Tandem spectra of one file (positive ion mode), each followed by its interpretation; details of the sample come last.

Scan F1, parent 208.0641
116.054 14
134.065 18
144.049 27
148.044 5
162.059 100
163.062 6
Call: The ion is C7H14NO4S+. Class: Carboxylic acids and derivatives. Retention 2.6 min.

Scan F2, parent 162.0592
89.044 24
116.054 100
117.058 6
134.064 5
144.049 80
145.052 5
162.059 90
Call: The ion is C6H12NO2S+. Retention 3.1 min.

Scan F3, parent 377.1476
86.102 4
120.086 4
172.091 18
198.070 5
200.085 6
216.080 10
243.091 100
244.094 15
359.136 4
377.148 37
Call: C17H20N4O6, seen as [M+H]+; assigned to Riboflavin, Cc1cc2nc3c(=O)[nH]c(=O)nc-3n(CC(O)C(O)C(O)CO)c2cc1C. Class: Pteridines and derivatives. Retention 3.1 min.
Candidates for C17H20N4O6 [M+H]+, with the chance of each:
- Riboflavin, Cc1cc2nc3c(=O)[nH]c(=O)nc-3n(CC(O)C(O)C(O)CO)c2cc1C: 0.93
- something else: 0.07

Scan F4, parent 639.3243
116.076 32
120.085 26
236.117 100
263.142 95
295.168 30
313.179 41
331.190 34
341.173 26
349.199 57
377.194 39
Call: Ion C30H47N4O11+, likely [M+H]+ of C30H46N4O11; structure open. Class: Carboxylic acids and derivatives. Retention 3.6 min.
Candidates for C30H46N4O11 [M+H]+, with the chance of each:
- CC(C)CC(NC(=O)C(NCC(=O)C(O)C(O)C(O)CO)C(C)O)C(=O)NC(Cc1ccccc1)C(=O)N1CCCC1C(=O)O (in silico): 0.09
- CCC(C)C(NC(=O)C(NCC(=O)C(O)C(O)C(O)CO)C(C)O)C(=O)NC(Cc1ccccc1)C(=O)N1CCCC1C(=O)O (in silico): 0.09
- something else: 0.82

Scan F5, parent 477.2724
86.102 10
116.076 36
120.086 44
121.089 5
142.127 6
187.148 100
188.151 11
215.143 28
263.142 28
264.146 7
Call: Ion C24H37N4O6+, likely [M+H]+ of C24H36N4O6; structure open. Class: Polypeptides. Retention 3.7 min.
Candidates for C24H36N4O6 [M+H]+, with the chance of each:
- CCC(C)C(NC(=O)C(N)C(C)O)C(=O)NC(Cc1ccccc1)C(=O)N1CCCC1C(=O)O (in silico): 0.13
- CC(C)CC(NC(=O)C(N)C(C)O)C(=O)NC(Cc1ccccc1)C(=O)N1CCCC1C(=O)O (in silico): 0.08
- something else: 0.79

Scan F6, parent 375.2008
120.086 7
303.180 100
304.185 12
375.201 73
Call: Ion C16H32NaO8+, likely [M+Na]+ of C16H32O8; structure open. Class: Carboxylic acids and derivatives. Retention 3.9 min.
Candidates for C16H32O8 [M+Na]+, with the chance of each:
- CCCOCCOCCOCCOCCOCCOCCC(=O)O: 0.10
- CC(C)OCCOCCOCCOCCOCCOCCC(=O)O: 0.08
- something else: 0.82

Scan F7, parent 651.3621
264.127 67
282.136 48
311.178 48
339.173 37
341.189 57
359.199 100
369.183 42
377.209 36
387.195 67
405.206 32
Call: Ion C32H51N4O10+, likely [M+H]+ of C32H50N4O10; structure open. Class: Carboxylic acids and derivatives. Retention 4.0 min.
Candidates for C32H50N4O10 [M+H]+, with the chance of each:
- CC(C)CC(NC(=O)C(Cc1ccccc1)NCC(=O)C(O)C(O)C(O)CO)C(=O)NC(CC(C)C)C(=O)N1CCCC1C(=O)O (in silico): 0.18
- something else: 0.82

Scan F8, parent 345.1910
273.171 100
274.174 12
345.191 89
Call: Ion C15H30NaO7+, likely [M+Na]+ of C15H30O7; structure open. Retention 4.0 min.
Candidates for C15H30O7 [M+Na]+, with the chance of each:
- CC(O)COC(C)COC(C)COC(C)COCCC(=O)O: 0.22
- CC(O)COC(C)COC(C)COC(C)COC(C)C(=O)O (in silico): 0.12
- CCCCOCCOCCOCCOCCOCCC(=O)O: 0.07
- something else: 0.59

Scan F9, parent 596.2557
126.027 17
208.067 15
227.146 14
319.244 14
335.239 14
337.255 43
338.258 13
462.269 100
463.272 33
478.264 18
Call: The ion is C26H46NO10S2+. Class: Steroids and steroid derivatives. Retention 4.1 min.

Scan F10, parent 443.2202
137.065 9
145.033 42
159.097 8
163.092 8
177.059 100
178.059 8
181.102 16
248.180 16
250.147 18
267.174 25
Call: The ion is C24H31N2O6+. Class: Cinnamic acids and derivatives. Retention 4.2 min.

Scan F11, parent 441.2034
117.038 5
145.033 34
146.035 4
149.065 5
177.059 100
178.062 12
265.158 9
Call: Putatively Diferuloyl putrescine (C24H28N2O6, [M+H]+): COc1cc(C=CC(=O)NCCCCNC(=O)C=Cc2ccc(O)c(OC)c2)ccc1O Regioisomers cannot be ruled out by MS2. Belongs to Benzenoids > Phenols. Retention 4.3 min.

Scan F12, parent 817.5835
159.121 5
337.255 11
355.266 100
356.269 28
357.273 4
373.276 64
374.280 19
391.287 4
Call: Tentative composition C48H81O10+. Retention 5.0 min.
Candidates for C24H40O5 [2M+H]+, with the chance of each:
- cholic acid, CC(CCC(=O)O)C1CCC2C3C(O)CC4CC(O)CCC4(C)C3CC(O)C12C: 0.30
- something else: 0.70

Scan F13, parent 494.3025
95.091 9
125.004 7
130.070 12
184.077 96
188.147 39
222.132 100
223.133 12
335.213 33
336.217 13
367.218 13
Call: Best formula C27H41F2N3OS as [M+H]+; not identified further. Retention 6.5 min.

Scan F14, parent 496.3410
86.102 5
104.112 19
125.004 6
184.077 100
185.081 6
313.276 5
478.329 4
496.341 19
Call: The ion is C24H51NO7P+. Class: Glycerophospholipids. Retention 6.6 min.

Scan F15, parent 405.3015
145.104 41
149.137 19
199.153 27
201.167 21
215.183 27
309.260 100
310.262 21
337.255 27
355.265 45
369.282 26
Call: [M+H]+ of methyl (3alpha)-3-hydroxy-12-oxocholan-24-oate (C25H40O4); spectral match. COC(=O)CCC(C)C1CCC2C3CCC4CC(O)CCC4(C)C3CC(=O)C12C. (Lipids and lipid-like molecules / Steroids and steroid derivatives). Retention 6.7 min.

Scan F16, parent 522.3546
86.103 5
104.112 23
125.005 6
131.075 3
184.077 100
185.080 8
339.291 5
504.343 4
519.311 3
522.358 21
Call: The ion is C26H53NO7P+. Class: Glycerophospholipids. Retention 6.8 min.

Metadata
Species: Mus musculus
Acquired on: impact
Material: feces
Health: Chagas disease (infected)
Extract: 50% methanol
Treatment: Trypanosoma cruzi infection (CL+Luc)
Latitude and longitude as deposited: 32.84 N, 117.26 W
Time: day 17 post-infection
Infection phase: post
Method: LC-MS C18 positive ESI, maXis Impact
MassIVE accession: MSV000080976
